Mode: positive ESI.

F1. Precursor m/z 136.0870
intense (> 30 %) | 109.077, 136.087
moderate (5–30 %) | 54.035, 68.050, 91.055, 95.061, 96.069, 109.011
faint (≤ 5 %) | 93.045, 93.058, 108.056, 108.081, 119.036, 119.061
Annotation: Ion formula C7H10N3+; adduct and structure open. Elutes at 4.6 min.
Fragment ions: 54.035 = C3H4N+ (loss of C4H6N2) | 68.050 = C4H6N+ (loss of C3H4N2) | 93.045 = C5H5N2+ (loss of C2H5N) | 95.061 = C5H7N2+ (loss of C2H3N) | 108.056 = C5H6N3+ (loss of C2H4) | 109.077 = C6H9N2+ (loss of HCN) | 119.061 = C7H7N2+ (loss of NH3) | 136.087 = C7H10N3+ (precursor)

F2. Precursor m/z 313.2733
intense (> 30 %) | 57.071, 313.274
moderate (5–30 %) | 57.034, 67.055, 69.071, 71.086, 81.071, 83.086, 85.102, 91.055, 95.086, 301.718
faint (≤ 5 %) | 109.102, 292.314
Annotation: Ion formula C19H37O3+; adduct and structure open. Class: Glycerolipids. Elutes at 4.6 min.
Fragment ions: 57.034 = C3H5O+ | 57.071 = C4H9+ | 67.055 = C5H7+ | 69.071 = C5H9+ | 71.086 = C5H11+ | 81.071 = C6H9+ | 83.086 = C6H11+ | 85.102 = C6H13+ | 91.055 = C7H7+ | 95.086 = C7H11+ | 109.102 = C8H13+ | 313.274 = C19H37O3+ (precursor)

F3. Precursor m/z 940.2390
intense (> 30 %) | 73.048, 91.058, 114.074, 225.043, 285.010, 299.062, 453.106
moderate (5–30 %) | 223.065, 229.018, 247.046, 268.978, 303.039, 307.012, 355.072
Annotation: Not annotated. Elutes at 4.6 min.

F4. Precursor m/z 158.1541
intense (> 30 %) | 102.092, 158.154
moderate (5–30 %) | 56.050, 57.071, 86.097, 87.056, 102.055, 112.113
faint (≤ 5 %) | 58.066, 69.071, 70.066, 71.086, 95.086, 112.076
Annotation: C9H20NO+; most likely C9H19NO as [M+H]+. No structure assigned. Elutes at 4.6 min.
Fragment ions: 56.050 = C3H6N+ | 57.071 = C4H9+ | 58.066 = C3H8N+ | 69.071 = C5H9+ (loss of C4H11NO) | 70.066 = C4H8N+ (loss of C5H12O) | 71.086 = C5H11+ (loss of C4H9NO) | 86.097 = C5H12N+ (loss of C4H8O) | 95.086 = C7H11+ (loss of C2H9NO) | 102.092 = C5H12NO+ (loss of C4H8) | 112.113 = C7H14N+ (loss of C2H6O) | 158.154 = C9H20NO+ (precursor)

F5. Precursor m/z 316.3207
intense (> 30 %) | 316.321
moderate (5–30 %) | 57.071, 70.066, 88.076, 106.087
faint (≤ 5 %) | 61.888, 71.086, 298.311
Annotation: Ion formula C19H42NO2+; adduct and structure open. Elutes at 4.6 min.
Fragment ions: 57.071 = C4H9+ | 71.086 = C5H11+ | 298.311 = C19H40NO+ (loss of H2O) | 316.321 = C19H42NO2+ (precursor)

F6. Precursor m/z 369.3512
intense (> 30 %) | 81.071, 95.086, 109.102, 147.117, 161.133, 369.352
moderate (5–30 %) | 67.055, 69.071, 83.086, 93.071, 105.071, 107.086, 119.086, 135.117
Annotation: Ion formula C27H45+; adduct and structure open. Class: Steroids and steroid derivatives. Elutes at 4.6 min.
Fragment ions: 67.055 = C5H7+ | 69.071 = C5H9+ | 81.071 = C6H9+ | 83.086 = C6H11+ | 93.071 = C7H9+ | 95.086 = C7H11+ | 105.071 = C8H9+ | 107.086 = C8H11+ | 109.102 = C8H13+ | 119.086 = C9H11+ | 135.117 = C10H15+ | 147.117 = C11H15+ | 161.133 = C12H17+ | 369.352 = C27H45+ (precursor)

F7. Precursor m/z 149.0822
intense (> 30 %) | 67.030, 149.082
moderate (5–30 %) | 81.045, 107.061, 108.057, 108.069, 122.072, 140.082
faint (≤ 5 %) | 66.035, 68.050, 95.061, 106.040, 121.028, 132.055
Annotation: Ion formula C7H9N4+; adduct and structure open. Elutes at 4.6 min.
Fragment ions: 67.030 = C3H3N2+ (loss of C4H6N2) | 68.050 = C4H6N+ (loss of C3H3N3) | 81.045 = C4H5N2+ (loss of C3H4N2) | 95.061 = C5H7N2+ (loss of C2H2N2) | 106.040 = C5H4N3+ (loss of C2H5N) | 107.061 = C6H7N2+ (loss of CH2N2) | 108.057 = C5H6N3+ (loss of C2H3N) | 108.069 = C6H8N2+• | 122.072 = C6H8N3+ (loss of HCN) | 132.055 = C7H6N3+ (loss of NH3) | 149.082 = C7H9N4+ (precursor)

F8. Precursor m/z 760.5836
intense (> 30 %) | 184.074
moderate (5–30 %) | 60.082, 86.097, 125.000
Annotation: Fragments are those of a phosphatidylcholine. Mass fits PC 34:1, C42H82NO8P, as [M+H]+. Only the total of carbons and double bonds is known. Elutes at 4.7 min.
Fragment ions: 60.082 = C3H10N+ | 86.097 = C5H12N+ | 125.000 = C2H6O4P+ | 184.074 = C5H15NO4P+

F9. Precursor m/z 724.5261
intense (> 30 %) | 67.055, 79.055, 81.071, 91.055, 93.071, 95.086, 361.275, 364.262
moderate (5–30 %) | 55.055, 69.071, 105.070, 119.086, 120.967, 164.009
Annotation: Lipid PE O-36:5 (C41H74NO7P, [M+H]+); chains and positions are not fixed. Elutes at 4.6 min.
Fragment ions: 55.055 = C4H7+ | 67.055 = C5H7+ | 69.071 = C5H9+ | 79.055 = C6H7+ | 81.071 = C6H9+ | 91.055 = C7H7+ | 93.071 = C7H9+ | 95.086 = C7H11+ | 105.070 = C8H9+ | 119.086 = C9H11+ | 361.275 = C23H37O3+ | 364.262 = C18H39NO4P+

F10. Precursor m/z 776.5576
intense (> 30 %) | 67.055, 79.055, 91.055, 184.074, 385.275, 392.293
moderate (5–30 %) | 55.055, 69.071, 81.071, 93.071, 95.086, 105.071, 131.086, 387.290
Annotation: Ion formula C45H79NO7P+; adduct and structure open. Elutes at 4.5 min.
Fragment ions: 55.055 = C4H7+ | 67.055 = C5H7+ | 69.071 = C5H9+ | 79.055 = C6H7+ | 81.071 = C6H9+ | 91.055 = C7H7+ | 93.071 = C7H9+ | 95.086 = C7H11+ | 105.071 = C8H9+ | 131.086 = C10H11+ | 184.074 = C5H15NO4P+ | 387.290 = C25H39O3+ | 392.293 = C20H43NO4P+

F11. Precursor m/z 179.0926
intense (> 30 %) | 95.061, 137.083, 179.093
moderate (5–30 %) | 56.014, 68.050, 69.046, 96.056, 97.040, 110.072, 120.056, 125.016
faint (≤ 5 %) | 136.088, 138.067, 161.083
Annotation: Ion formula C8H11N4O+; adduct and structure open. Elutes at 4.5 min.
Fragment ions: 56.014 = C2H2NO+ | 68.050 = C4H6N+ | 69.046 = C3H5N2+ | 95.061 = C5H7N2+ (loss of C3H4N2O) | 96.056 = C4H6N3+ (loss of C4H5NO) | 97.040 = C4H5N2O+ (loss of C4H6N2) | 110.072 = C5H8N3+ (loss of C3H3NO) | 120.056 = C6H6N3+ (loss of C2H5NO) | 137.083 = C6H9N4+ (loss of C2H2O) | 138.067 = C6H8N3O+ (loss of C2H3N) | 179.093 = C8H11N4O+ (precursor)

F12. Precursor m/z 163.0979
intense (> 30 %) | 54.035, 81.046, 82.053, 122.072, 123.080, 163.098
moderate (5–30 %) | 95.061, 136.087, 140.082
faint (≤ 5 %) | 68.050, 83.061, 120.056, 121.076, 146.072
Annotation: Ion formula C8H11N4+; adduct and structure open. Elutes at 4.5 min.
Fragment ions: 54.035 = C3H4N+ | 81.046 = C4H5N2+ (loss of C4H6N2) | 95.061 = C5H7N2+ (loss of C3H4N2) | 120.056 = C6H6N3+ (loss of C2H5N) | 122.072 = C6H8N3+ (loss of C2H3N) | 123.080 = C6H9N3+• | 136.087 = C7H10N3+ (loss of HCN) | 163.098 = C8H11N4+ (precursor)

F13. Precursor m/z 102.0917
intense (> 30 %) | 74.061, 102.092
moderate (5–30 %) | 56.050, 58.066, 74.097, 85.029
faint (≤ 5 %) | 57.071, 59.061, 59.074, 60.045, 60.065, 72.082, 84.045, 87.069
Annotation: Ion formula C5H12NO+; adduct and structure open. Class: Carboxylic acids and derivatives. Elutes at 4.5 min.
Fragment ions: 56.050 = C3H6N+ (loss of C2H6O) | 57.071 = C4H9+ (loss of CH3NO) | 58.066 = C3H8N+ (loss of C2H4O) | 60.045 = C2H6NO+ (loss of C3H6) | 72.082 = C4H10N+ (loss of CH2O) | 74.061 = C3H8NO+ (loss of C2H4) | 74.097 = C4H12N+ (loss of CO) | 102.092 = C5H12NO+ (precursor)

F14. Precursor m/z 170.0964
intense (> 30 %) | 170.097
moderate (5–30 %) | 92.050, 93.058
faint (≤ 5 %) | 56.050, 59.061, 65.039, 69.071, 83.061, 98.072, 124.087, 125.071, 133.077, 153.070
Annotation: Ion formula C12H12N+; adduct and structure open. Class: Benzene and substituted derivatives. Elutes at 4.6 min.
Fragment ions: 65.039 = C5H5+ | 92.050 = C6H6N+ (loss of C6H6) | 93.058 = C6H7N+• | 153.070 = C12H9+ (loss of NH3) | 170.097 = C12H12N+ (precursor)

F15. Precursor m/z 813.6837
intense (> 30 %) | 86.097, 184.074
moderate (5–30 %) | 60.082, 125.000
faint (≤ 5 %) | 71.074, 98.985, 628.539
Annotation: sphingomyelin; SM 42:2;O2; C47H93N2O6P; [M+H]+. Only the total of carbons and double bonds is known. Elutes at 4.7 min.
Fragment ions: 60.082 = C3H10N+ | 86.097 = C5H12N+ | 125.000 = C2H6O4P+ | 184.074 = C5H15NO4P+

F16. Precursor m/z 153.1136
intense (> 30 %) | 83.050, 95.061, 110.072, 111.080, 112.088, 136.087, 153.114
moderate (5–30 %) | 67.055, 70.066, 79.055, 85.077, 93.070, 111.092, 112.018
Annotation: Ion formula C7H13N4+; adduct and structure open. Elutes at 4.7 min.
Fragment ions: 67.055 = C5H7+ (loss of C2H6N4) | 70.066 = C4H8N+ (loss of C3H5N3) | 85.077 = C4H9N2+ (loss of C3H4N2) | 95.061 = C5H7N2+ (loss of C2H6N2) | 110.072 = C5H8N3+ (loss of C2H5N) | 111.092 = C6H11N2+ (loss of CH2N2) | 112.088 = C5H10N3+ (loss of C2H3N) | 136.087 = C7H10N3+ (loss of NH3) | 153.114 = C7H13N4+ (precursor)

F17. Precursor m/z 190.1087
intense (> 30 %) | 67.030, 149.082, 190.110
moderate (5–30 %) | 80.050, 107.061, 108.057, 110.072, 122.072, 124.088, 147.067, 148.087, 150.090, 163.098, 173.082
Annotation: Ion formula C9H12N5+; adduct and structure open. Elutes at 4.7 min.
Fragment ions: 67.030 = C3H3N2+ | 80.050 = C5H6N+ | 107.061 = C6H7N2+ (loss of C3H5N3) | 108.057 = C5H6N3+ (loss of C4H6N2) | 110.072 = C5H8N3+ (loss of C4H4N2) | 122.072 = C6H8N3+ (loss of C3H4N2) | 124.088 = C6H10N3+ (loss of C3H2N2) | 147.067 = C7H7N4+ (loss of C2H5N) | 148.087 = C8H10N3+ (loss of CH2N2) | 149.082 = C7H9N4+ (loss of C2H3N) | 150.090 = C7H10N4+• | 163.098 = C8H11N4+ (loss of HCN) | 173.082 = C9H9N4+ (loss of NH3) | 190.110 = C9H12N5+ (precursor)

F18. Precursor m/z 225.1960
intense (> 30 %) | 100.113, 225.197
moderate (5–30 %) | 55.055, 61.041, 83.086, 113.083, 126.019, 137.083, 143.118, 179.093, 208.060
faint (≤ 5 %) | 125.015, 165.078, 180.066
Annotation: Dicyclohexylurea, O=C(NC1CCCCC1)NC1CCCCC1; C13H24N2O, [M+H]+. No standard was run. Class: Organic carbonic acids and derivatives. Elutes at 4.6 min.
Fragment ions: 55.055 = C4H7+ | 83.086 = C6H11+ (*C1CCCCC1) | 100.113 = C6H14N+ (*NC1CCCCC1) | 143.118 = C7H15N2O+ (*NC(=O)NC1CCCCC1) | 225.197 = C13H25N2O+ (precursor)
Structure candidates for C13H24N2O [M+H]+, most likely first: Dicyclohexylurea, O=C(NC1CCCCC1)NC1CCCCC1: 0.97 | something else: 0.03

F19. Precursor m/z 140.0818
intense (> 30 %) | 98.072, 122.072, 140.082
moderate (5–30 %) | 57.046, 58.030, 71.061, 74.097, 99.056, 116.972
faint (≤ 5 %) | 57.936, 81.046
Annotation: C6H10N3O+; most likely C6H9N3O as [M+H]+. No structure assigned. Elutes at 4.6 min.
Fragment ions: 57.046 = C2H5N2+ (loss of C4H5NO) | 58.030 = C2H4NO+ (loss of C4H6N2) | 71.061 = C3H7N2+ (loss of C3H3NO) | 98.072 = C4H8N3+ (loss of C2H2O) | 99.056 = C4H7N2O+ (loss of C2H3N) | 122.072 = C6H8N3+ (loss of H2O) | 140.082 = C6H10N3O+ (precursor)

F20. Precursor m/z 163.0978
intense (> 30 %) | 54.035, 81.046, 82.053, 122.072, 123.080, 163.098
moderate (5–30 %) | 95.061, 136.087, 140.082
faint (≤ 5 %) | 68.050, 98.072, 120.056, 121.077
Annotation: Ion formula C8H11N4+; adduct and structure open. Elutes at 4.7 min.
Fragment ions: 54.035 = C3H4N+ | 81.046 = C4H5N2+ (loss of C4H6N2) | 95.061 = C5H7N2+ (loss of C3H4N2) | 120.056 = C6H6N3+ (loss of C2H5N) | 121.077 = C7H9N2+ (loss of CH2N2) | 122.072 = C6H8N3+ (loss of C2H3N) | 123.080 = C6H9N3+• | 136.087 = C7H10N3+ (loss of HCN) | 163.098 = C8H11N4+ (precursor)

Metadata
Species: Mus musculus
Mass spectrometer: Q Exactive Plus
Preparation in this study: Two-step extraction (water/methanol then dichloromethane/methanol) after bead homogenization, combined and resuspended in 1:1 methanol:water; Vanquish UHPLC, Kinetex C8 column, 7.5 min gradient, Q Exactive Plus, positive mode ddMS2.
This injection: extract: methanol-water then dichloromethane-methanol; treatment: uninfected control; method: C8 reverse phase, positive polarity, ddMS2, Q Exactive Plus; material: lung tissue; latitude and longitude as deposited: 35.19 N, 97.44 W; health: healthy
Study: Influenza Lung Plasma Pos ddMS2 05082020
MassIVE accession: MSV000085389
